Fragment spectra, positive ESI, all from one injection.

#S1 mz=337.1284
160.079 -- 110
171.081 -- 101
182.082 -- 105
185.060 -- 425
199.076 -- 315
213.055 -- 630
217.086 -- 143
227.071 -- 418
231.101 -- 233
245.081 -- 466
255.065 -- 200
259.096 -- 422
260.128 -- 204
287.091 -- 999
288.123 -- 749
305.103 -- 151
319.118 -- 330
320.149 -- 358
Composition C17H21O7+; not identified further. Confidence 0.98. Retention time: 343 s.
Chance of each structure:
COC(=O)C1C(=O)CC(C)(O)C(C(=O)OC)C1c1cccc(O)c1 as [M+H]+, p=0.13
COc1cc(O)c2c(c1O)C(OC)C1CC(C)(O)C(O)C(O)C1C2=O as [M+H-H2O]+, p=0.10
something else, p=0.77
Annotated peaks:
171.081: C12H11O+
185.060: C12H9O2+
199.076: C13H11O2+
217.086: C13H13O3+
227.071: C14H11O3+
231.101: C14H15O3+
245.081: C14H13O4+
255.065: C15H11O4+
259.096: C15H15O4+
287.091: C16H15O5+
305.103: C16H17O6+
319.118: C17H19O6+

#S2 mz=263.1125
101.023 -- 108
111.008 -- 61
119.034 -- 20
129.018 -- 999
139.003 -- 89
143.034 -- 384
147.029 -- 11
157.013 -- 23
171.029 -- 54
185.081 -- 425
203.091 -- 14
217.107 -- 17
Ion C11H19O7+, likely [M+H]+ of C11H18O7; structure open. Class: Carboxylic acids and derivatives. Confidence 1.00. Retention time: 341 s.
Chance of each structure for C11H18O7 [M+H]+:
CCCCOC(=O)CC(O)(CC(=O)OC)C(=O)O (in silico), p=0.05
CCCCOC(=O)CC(O)(CC(=O)O)C(=O)OC (in silico), p=0.04
CCCOC(=O)CC(O)(CC(=O)OC)C(=O)OC, p=0.03
something else, p=0.88
Annotated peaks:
101.023: C4H5O3+
111.008: C5H3O3+
129.018: C5H5O4+
143.034: C6H7O4+
185.081: C9H13O4+

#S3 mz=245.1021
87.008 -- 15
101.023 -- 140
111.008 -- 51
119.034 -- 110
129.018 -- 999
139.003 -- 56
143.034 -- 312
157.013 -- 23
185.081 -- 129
Composition C11H17O6+; not identified further. Class: Carboxylic acids and derivatives. Confidence 1.00. Retention time: 340 s.
Annotated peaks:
101.023: C4H5O3+
111.008: C5H3O3+
119.034: C4H7O4+
129.018: C5H5O4+
143.034: C6H7O4+
185.081: C9H13O4+

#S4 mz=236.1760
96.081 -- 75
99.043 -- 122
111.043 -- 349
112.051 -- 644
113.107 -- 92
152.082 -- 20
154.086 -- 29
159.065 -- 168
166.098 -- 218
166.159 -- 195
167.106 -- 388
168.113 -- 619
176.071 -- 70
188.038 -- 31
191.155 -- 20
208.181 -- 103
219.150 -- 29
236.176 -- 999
Ion C13H22N3O+, likely [M+H]+ of C13H21N3O; structure open. Confidence 0.86. Retention time: 345 s.
Annotated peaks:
96.081: C6H10N+
111.043: C4H5N3O+•
112.051: C4H6N3O+
113.107: C6H13N2+
166.098: C8H12N3O+
166.159: C11H20N+
167.106: C8H13N3O+•
168.113: C8H14N3O+
208.181: C12H22N3+
219.150: C13H19N2O+
236.176: C13H22N3O+ (precursor)

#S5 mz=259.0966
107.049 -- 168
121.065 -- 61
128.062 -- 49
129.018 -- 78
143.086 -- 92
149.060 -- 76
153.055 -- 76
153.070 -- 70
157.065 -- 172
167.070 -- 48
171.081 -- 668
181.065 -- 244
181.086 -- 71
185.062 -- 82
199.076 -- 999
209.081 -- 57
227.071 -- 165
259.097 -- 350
Composition C15H15O4+; not identified further. Confidence 1.00. May be an in-source fragment of S1. Retention time: 343 s.
Annotated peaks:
107.049: C7H7O+
121.065: C8H9O+
129.018: C5H5O4+
143.086: C11H11+
149.060: C9H9O2+
153.055: C8H9O3+
153.070: C12H9+
157.065: C11H9O+
167.070: C9H11O3+
171.081: C12H11O+
181.065: C13H9O+
199.076: C13H11O2+
209.081: C11H13O4+
227.071: C14H11O3+
259.097: C15H15O4+ (precursor)

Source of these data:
Source given for the study: environmental samples
Mass spectrometer: Q Exactive
Study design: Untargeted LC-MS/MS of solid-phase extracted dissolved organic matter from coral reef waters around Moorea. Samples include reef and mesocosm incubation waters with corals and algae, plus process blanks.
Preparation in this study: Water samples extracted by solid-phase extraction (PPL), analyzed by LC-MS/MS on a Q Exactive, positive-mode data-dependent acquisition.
Extract: solid-phase extraction (PPL)
Material: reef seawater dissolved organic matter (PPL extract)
Setting: coral reef, Moorea
Title: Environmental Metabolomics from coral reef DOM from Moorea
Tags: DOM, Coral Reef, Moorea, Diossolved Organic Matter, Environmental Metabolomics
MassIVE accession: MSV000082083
